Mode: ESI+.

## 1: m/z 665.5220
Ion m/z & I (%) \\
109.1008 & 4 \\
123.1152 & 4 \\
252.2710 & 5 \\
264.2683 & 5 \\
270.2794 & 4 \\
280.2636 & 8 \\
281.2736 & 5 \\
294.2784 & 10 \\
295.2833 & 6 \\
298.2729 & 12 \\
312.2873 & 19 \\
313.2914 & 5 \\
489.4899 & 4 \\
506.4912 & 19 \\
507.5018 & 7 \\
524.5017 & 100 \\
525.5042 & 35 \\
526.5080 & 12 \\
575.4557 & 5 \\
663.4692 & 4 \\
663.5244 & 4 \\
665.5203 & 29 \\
C35H74N2O7P+; most likely C35H73N2O7P as [M+H]+. No structure assigned. Likely class: Organic phosphoric acids and derivatives. tR 628 s.
Fragment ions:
665.5203 C35H74N2O7P+ (precursor)
575.4557 C31H64N2O5P+ (loss of C4H10O2)
524.5017 C33H66NO3+ (loss of C2H8NO4P)
506.4912 C33H64NO2+ (loss of C2H10NO5P)
298.2729 C18H36NO2+
294.2784 C19H36NO+
280.2636 C18H34NO+
270.2794 C17H36NO+
264.2683 C18H34N+

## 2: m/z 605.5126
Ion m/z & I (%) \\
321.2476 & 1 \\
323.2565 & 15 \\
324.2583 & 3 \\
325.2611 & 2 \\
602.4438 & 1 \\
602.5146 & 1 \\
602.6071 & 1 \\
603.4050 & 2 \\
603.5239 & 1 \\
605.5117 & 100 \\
C36H70NaO5+; most likely C36H70O5 as [M+Na]+. No structure assigned. Another ion of the same compound would help confirm this. tR 782 s.

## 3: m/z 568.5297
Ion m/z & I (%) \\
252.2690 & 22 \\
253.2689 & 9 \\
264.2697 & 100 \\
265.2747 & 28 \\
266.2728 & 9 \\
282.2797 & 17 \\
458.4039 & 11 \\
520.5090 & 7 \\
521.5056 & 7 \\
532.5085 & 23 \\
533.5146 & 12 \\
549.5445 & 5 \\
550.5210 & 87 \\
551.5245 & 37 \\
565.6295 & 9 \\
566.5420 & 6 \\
C35H70NO4+; most likely C35H69NO4 as [M+H]+. No structure assigned. tR 776 s.
Fragment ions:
550.5210 C35H68NO3+ (loss of H2O)
532.5085 C35H66NO2+ (loss of 2 H2O)
520.5090 C34H66NO2+ (loss of CH4O2)
282.2797 C18H36NO+
264.2697 C18H34N+
252.2690 C17H34N+

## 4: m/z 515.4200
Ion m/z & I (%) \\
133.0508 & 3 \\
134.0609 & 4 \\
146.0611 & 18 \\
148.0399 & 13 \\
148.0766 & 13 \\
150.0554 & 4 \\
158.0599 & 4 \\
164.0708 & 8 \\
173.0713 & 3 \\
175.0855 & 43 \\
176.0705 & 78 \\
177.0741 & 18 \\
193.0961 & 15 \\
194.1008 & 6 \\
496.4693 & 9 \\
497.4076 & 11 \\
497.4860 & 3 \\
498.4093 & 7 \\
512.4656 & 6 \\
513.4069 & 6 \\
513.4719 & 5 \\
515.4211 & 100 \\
C32H55N2O3+; most likely C32H54N2O3 as [M+H]+. No structure assigned. tR 689 s.
Fragment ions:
515.4211 C32H55N2O3+ (precursor)
497.4076 C32H53N2O2+ (loss of H2O)
193.0961 C10H13N2O2+
176.0705 C10H10NO2+
175.0855 C10H11N2O+
164.0708 C9H10NO2+
158.0599 C10H8NO+
150.0554 C8H8NO2+
148.0766 C9H10NO+
148.0399 C8H6NO2+
146.0611 C9H8NO+
134.0609 C8H8NO+
Chance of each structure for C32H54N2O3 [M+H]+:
CCCCCCCCCCCCCCCCCCCCCC(=O)NCCc1c[nH]c2ccc(O)c(O)c12 (in silico): 0.09
CCCCCCCCCCCCCCCCCCCCCC(=O)NCCc1c[nH]c2cc(O)c(O)cc12 (in silico): 0.04
CCCCCCCCCCCCCCCCCCCCCC(=O)NCCC1C(=O)Nc2ccc(O)cc21 (in silico): 0.03
CCCCCCCCCCCCCCCCCCCCCC(=O)NCCc1c[nH]c2c(O)cc(O)cc12 (in silico): 0.03
something else: 0.81

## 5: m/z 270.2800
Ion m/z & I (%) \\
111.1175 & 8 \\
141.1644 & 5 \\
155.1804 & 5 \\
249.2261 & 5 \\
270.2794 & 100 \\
Composition C17H36NO+; not identified further. tR 601 s.
Fragment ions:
270.2794 C17H36NO+ (precursor)
155.1804 C11H23+ (loss of C6H13NO)
141.1644 C10H21+ (loss of C7H15NO)
111.1175 C8H15+ (loss of C9H21NO)

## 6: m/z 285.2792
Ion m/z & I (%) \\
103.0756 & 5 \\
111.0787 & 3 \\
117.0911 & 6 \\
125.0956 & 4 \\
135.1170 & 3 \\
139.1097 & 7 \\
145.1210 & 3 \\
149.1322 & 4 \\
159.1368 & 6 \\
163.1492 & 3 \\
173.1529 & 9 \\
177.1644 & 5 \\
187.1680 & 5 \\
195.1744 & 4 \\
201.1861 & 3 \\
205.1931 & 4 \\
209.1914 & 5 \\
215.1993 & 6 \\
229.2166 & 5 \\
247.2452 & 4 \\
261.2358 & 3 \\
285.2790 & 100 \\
Composition C18H37O2+; not identified further. Likely class: Fatty Acyls. tR 652 s.
Fragment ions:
285.2790 C18H37O2+ (precursor)
229.2166 C14H29O2+ (loss of C4H8)
215.1993 C13H27O2+ (loss of C5H10)
201.1861 C12H25O2+ (loss of C6H12)
187.1680 C11H23O2+ (loss of C7H14)
173.1529 C10H21O2+ (loss of C8H16)
159.1368 C9H19O2+ (loss of C9H18)
149.1322 C11H17+ (loss of C7H20O2)
135.1170 C10H15+ (loss of C8H22O2)
125.0956 C8H13O+ (loss of C10H24O)
117.0911 C6H13O2+ (loss of C12H24)
103.0756 C5H11O2+ (loss of C13H26)

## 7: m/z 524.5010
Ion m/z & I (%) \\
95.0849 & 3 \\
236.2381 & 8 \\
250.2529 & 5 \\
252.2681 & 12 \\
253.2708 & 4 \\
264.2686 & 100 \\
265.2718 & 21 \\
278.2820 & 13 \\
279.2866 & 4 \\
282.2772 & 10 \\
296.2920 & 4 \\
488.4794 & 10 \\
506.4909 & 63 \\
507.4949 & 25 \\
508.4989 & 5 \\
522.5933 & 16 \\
Cer 18:1;O2/15:0, C33H65NO3, [M+H]+; ceramide by its class-specific fragments. tR 780 s.
Fragment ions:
506.4909 C33H64NO2+ (loss of H2O)
488.4794 C33H62NO+ (loss of 2 H2O)
282.2772 C18H36NO+
264.2686 C18H34N+
252.2681 C17H34N+
250.2529 C17H32N+
236.2381 C16H30N+

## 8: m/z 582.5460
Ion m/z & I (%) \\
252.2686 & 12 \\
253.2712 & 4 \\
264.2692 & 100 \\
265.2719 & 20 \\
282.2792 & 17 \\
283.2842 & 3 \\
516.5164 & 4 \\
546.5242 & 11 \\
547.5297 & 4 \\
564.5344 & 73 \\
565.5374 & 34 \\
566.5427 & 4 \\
C36H72NO4+; most likely C36H71NO4 as [M+H]+. No structure assigned. tR 715 s.
Fragment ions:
564.5344 C36H70NO3+ (loss of H2O)
546.5242 C36H68NO2+ (loss of 2 H2O)
282.2792 C18H36NO+
264.2692 C18H34N+
252.2686 C17H34N+

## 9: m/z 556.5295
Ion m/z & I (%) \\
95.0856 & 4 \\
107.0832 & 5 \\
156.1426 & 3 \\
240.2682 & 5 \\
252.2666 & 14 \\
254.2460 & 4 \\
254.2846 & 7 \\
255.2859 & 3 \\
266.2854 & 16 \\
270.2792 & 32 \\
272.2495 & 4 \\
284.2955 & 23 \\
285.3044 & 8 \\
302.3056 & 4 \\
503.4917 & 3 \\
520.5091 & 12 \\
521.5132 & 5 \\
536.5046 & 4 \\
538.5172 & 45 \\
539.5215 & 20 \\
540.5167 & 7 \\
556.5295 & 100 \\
C34H70NO4+; most likely C34H69NO4 as [M+H]+. No structure assigned. tR 767 s.
Fragment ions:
556.5295 C34H70NO4+ (precursor)
538.5172 C34H68NO3+ (loss of H2O)
520.5091 C34H66NO2+ (loss of 2 H2O)
302.3056 C18H40NO2+
284.2955 C18H38NO+
270.2792 C17H36NO+
266.2854 C18H36N+
254.2846 C17H36N+
254.2460 C16H32NO+
240.2682 C16H34N+
95.0856 C7H11+

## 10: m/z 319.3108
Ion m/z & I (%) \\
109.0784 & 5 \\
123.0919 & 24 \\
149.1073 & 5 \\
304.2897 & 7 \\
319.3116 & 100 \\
Composition C21H39N2+; not identified further. tR 721 s.
Fragment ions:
319.3116 C21H39N2+ (precursor)
149.1073 C9H13N2+ (loss of C12H26)
123.0919 C7H11N2+ (loss of C14H28)

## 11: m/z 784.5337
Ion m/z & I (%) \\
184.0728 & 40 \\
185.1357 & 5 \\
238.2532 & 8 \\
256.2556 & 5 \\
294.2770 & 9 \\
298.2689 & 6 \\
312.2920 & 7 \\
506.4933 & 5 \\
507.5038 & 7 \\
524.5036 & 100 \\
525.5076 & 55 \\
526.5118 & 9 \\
C39H79NO12P+; most likely C39H78NO12P as [M+H]+. No structure assigned. tR 630 s.
Fragment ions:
524.5036 C33H66NO3+
506.4933 C33H64NO2+
294.2770 C19H36NO+
238.2532 C16H32N+
184.0728 C5H15NO4P+

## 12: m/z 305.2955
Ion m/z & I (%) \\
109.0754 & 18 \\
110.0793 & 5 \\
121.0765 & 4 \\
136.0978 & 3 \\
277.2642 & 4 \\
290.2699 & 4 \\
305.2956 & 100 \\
Composition C20H37N2+; not identified further. tR 704 s.
Fragment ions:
305.2956 C20H37N2+ (precursor)
290.2699 C19H34N2+•
277.2642 C18H33N2+ (loss of C2H4)
121.0765 C7H9N2+ (loss of C13H28)
109.0754 C6H9N2+ (loss of C14H28)

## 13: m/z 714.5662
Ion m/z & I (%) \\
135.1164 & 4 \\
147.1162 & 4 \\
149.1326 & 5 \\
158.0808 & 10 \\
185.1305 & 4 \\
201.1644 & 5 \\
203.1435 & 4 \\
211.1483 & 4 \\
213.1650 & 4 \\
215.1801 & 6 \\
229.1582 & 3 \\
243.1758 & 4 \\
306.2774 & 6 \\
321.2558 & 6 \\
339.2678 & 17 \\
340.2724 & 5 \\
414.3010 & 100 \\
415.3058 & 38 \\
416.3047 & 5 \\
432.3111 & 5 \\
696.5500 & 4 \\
C44H76NO6+; most likely C44H75NO6 as [M+H]+. No structure assigned. Likely class: Steroids and steroid derivatives. tR 785 s.
Fragment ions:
432.3111 C26H42NO4+
414.3010 C26H40NO3+
339.2678 C24H35O+
321.2558 C24H33+
306.2774 C20H36NO+
215.1801 C16H23+
213.1650 C16H21+
211.1483 C16H19+
201.1644 C15H21+
158.0808 C7H12NO3+
149.1326 C11H17+
135.1164 C10H15+
Chance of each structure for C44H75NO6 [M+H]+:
CCCCCCCCC=CCCCCCCCC(=O)OC1CCC2(C)C(CCC3C2CC(O)C2(C)C(C(C)CCC(=O)NCC(=O)O)CCC32)C1 (in silico): 0.10
CCCCCCCCC=CCCCCCCCC(=O)OC1CC2C(CCC3CC(O)CCC32C)C2CCC(C(C)CCC(=O)NCC(=O)O)C12C (in silico): 0.03
something else: 0.87

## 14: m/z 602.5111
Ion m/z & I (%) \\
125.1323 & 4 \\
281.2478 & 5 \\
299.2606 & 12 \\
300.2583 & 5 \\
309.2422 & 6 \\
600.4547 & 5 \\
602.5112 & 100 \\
[M+Na]+ of Cer 36:2;O3, C36H69NO4. Another ion of the same compound would help confirm this. tR 722 s.
Fragment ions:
602.5112 C36H69NNaO4+ (precursor)
309.2422 C19H33O3+
299.2606 C21H33N+•
281.2478 C18H33O2+
125.1323 C9H17+

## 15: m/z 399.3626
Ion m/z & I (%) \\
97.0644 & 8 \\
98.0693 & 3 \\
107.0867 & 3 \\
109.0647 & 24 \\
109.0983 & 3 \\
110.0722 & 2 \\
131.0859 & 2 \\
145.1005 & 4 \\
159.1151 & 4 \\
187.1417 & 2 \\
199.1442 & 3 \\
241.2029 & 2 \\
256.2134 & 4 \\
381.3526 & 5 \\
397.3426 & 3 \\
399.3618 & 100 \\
C28H47O+; most likely C28H46O as [M+H]+. No structure assigned. Likely class: Steroids and steroid derivatives. tR 781 s.
Fragment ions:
399.3618 C28H47O+ (precursor)
381.3526 C28H45+ (loss of H2O)
145.1005 C11H13+
131.0859 C10H11+
109.0647 C7H9O+
97.0644 C6H9O+
Chance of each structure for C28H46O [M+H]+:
CCC(C)CCCC(C)C1CCC2C3CCC4=CC(=O)CCC4(C)C3CCC12C: 0.30
campest-4-en-3-one, CC(C)C(C)CCC(C)C1CCC2C3CCC4=CC(=O)CCC4(C)C3CCC12C: 0.06
CC(C)CCCC(C)C1CCC2(C)C3CCC4=CC(=O)CCC4(C)C3CCC12C: 0.05
CC(C)CCCC(C)C1CCC2C3C(C)CC4=CC(=O)CCC4(C)C3CCC12C: 0.04
something else: 0.55

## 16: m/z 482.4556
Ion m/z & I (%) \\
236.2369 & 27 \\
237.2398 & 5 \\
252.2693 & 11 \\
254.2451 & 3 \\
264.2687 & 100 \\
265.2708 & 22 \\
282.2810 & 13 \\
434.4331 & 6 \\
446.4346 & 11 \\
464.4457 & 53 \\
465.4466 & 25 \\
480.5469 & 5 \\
[M+H]+ of Cer 18:1;O2/12:0, C30H59NO3 (rule-based lipid annotation). tR 713 s.
Fragment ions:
464.4457 C30H58NO2+ (loss of H2O)
446.4346 C30H56NO+ (loss of 2 H2O)
434.4331 C29H56NO+ (loss of CH4O2)
282.2810 C18H36NO+
264.2687 C18H34N+
252.2693 C17H34N+
236.2369 C16H30N+

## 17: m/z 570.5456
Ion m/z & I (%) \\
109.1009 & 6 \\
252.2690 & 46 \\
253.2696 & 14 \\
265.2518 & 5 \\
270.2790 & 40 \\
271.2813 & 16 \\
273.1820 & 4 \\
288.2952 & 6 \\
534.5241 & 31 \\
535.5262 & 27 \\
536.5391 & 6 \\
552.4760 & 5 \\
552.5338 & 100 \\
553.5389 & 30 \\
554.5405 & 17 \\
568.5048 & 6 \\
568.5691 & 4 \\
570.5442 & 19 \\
C35H72NO4+; most likely C35H71NO4 as [M+H]+. No structure assigned. tR 709 s.
Fragment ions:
570.5442 C35H72NO4+ (precursor)
552.5338 C35H70NO3+ (loss of H2O)
534.5241 C35H68NO2+ (loss of 2 H2O)
270.2790 C17H36NO+
265.2518 C18H33O+
252.2690 C17H34N+
109.1009 C8H13+

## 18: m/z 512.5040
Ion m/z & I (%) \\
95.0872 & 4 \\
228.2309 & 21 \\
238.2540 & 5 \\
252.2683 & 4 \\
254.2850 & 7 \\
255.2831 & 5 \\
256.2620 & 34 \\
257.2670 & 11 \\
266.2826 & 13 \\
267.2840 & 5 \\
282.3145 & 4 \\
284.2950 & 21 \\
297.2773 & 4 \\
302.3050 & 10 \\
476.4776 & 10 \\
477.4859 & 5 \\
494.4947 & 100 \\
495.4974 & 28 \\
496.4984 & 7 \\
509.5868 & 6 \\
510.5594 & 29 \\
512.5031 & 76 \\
C32H65NO3, [M+H]+: Cer 32:0;O2 or an isomer (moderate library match). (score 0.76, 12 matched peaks). tR 782 s.
Fragment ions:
512.5031 C32H66NO3+ (precursor)
494.4947 C32H64NO2+ (loss of H2O)
302.3050 C18H40NO2+
284.2950 C18H38NO+
266.2826 C18H36N+
256.2620 C16H34NO+
254.2850 C17H36N+
238.2540 C16H32N+
228.2309 C14H30NO+

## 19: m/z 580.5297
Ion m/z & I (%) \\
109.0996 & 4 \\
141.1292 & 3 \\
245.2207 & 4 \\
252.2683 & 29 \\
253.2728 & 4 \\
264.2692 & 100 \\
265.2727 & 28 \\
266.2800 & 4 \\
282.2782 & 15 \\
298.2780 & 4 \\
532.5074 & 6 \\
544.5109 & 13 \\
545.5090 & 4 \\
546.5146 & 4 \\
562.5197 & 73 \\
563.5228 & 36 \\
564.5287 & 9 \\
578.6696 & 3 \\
C36H70NO4+; most likely C36H69NO4 as [M+H]+. No structure assigned. Likely class: Sphingolipids. tR 722 s.
Fragment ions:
562.5197 C36H68NO3+ (loss of H2O)
544.5109 C36H66NO2+ (loss of 2 H2O)
532.5074 C35H66NO2+ (loss of CH4O2)
282.2782 C18H36NO+
264.2692 C18H34N+
252.2683 C17H34N+

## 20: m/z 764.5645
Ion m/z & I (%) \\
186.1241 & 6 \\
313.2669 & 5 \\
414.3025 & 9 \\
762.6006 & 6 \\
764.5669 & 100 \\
[M+Na]+ of HexCer 36:2;O3, C42H79NO9. Another ion of the same compound would help confirm this. tR 734 s.
Fragment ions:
764.5669 C42H79NNaO9+ (precursor)
414.3025 C26H40NO3+
186.1241 C11H17NNa+

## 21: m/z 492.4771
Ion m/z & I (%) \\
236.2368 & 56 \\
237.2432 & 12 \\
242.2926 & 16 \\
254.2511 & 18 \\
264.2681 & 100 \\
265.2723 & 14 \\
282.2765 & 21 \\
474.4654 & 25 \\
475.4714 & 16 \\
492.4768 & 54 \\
Composition C32H62NO2+; not identified further. tR 760 s.
Fragment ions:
492.4768 C32H62NO2+ (precursor)
474.4654 C32H60NO+ (loss of H2O)
264.2681 C18H34N+
236.2368 C16H30N+

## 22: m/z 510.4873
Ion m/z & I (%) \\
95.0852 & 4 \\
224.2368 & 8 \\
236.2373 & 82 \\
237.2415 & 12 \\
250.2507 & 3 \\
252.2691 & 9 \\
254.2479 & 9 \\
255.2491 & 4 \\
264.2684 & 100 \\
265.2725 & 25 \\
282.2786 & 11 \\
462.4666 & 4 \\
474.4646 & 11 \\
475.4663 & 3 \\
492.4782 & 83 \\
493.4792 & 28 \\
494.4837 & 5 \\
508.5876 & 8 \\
Fragments are those of a ceramide. Mass fits Cer 32:1;O2, C32H63NO3, as [M+H]+. tR 762 s.
Fragment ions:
492.4782 C32H62NO2+ (loss of H2O)
474.4646 C32H60NO+ (loss of 2 H2O)
462.4666 C31H60NO+ (loss of CH4O2)
282.2786 C18H36NO+
264.2684 C18H34N+
254.2479 C16H32NO+
252.2691 C17H34N+
236.2373 C16H30N+
224.2368 C15H30N+
95.0852 C7H11+

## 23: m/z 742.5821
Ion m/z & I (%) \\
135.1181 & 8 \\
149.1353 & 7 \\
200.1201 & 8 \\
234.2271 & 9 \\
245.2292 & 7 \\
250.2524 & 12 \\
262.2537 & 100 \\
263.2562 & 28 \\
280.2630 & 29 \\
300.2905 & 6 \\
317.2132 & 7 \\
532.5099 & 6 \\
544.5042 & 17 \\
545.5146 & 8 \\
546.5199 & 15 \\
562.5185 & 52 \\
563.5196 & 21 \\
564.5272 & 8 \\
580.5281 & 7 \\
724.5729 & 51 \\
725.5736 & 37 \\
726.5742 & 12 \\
Composition C42H80NO9+; not identified further. Likely class: Sphingolipids. tR 739 s.
Fragment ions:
724.5729 C42H78NO8+ (loss of H2O)
580.5281 C36H70NO4+ (loss of C6H10O5)
562.5185 C36H68NO3+ (loss of C6H12O6)
545.5146 C33H69O5+ (loss of C9H11NO4)
532.5099 C35H66NO2+
300.2905 C18H38NO2+
280.2630 C18H34NO+
262.2537 C18H32N+
250.2524 C17H32N+

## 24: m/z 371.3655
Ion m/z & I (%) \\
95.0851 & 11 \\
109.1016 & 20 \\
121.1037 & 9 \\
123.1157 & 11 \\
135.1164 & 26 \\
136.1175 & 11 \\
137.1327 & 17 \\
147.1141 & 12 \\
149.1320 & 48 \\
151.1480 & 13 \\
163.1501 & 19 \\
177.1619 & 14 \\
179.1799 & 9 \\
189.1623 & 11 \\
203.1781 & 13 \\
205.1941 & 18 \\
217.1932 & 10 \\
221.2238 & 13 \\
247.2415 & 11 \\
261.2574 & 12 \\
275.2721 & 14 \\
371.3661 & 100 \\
Composition C27H47+; not identified further. tR 806 s.
Fragment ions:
275.2721 C20H35+ (loss of C7H12)
261.2574 C19H33+ (loss of C8H14)
247.2415 C18H31+ (loss of C9H16)
205.1941 C15H25+ (loss of C12H22)
203.1781 C15H23+ (loss of C12H24)
179.1799 C13H23+ (loss of C14H24)
151.1480 C11H19+
149.1320 C11H17+
137.1327 C10H17+
135.1164 C10H15+
123.1157 C9H15+
109.1016 C8H13+
95.0851 C7H11+

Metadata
Species: Homo sapiens
Instrument: maXis
Study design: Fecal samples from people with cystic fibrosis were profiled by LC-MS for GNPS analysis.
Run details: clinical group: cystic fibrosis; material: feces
Study: CF Fecal study
